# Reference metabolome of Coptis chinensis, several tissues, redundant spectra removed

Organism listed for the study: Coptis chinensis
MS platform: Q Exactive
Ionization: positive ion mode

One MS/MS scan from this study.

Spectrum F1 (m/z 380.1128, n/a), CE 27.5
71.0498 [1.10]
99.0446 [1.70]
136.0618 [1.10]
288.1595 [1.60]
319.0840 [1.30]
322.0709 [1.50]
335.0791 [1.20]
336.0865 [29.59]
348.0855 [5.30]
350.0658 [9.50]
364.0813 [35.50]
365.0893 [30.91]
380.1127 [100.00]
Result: The ion is C21H18NO6+. Confidence 0.98.
Candidates for C21H18NO6 [M]+, with the chance of each: 0.05 COc1ccc2c(C(=O)O)c3[n+](cc2c1OC)CCc1cc2c(cc1-3)OCO2 (in silico); 0.04 COc1cc(O)c2c[n+]3ccc4cc5c(c(OC)c4c3cc2c1OC)OCO5; 0.03 COc1c2c(cc3c1-c1cc4c(OC)c5c(cc4c[n+]1CC3)OCO5)OCO2 (in silico); 0.88 something else
Peaks: 380.1127: C21H18NO6+ precursor; 365.0893: C20H15NO6+•; 364.0813: C20H14NO6+ (loss of CH4); 350.0658: C19H12NO6+ (loss of C2H6); 348.0855: C20H14NO5+ (loss of CH4O); 336.0865: C19H14NO5+ (loss of C2H4O); 322.0709: C18H12NO5+ (loss of C3H6O); 99.0446: C5H7O2+
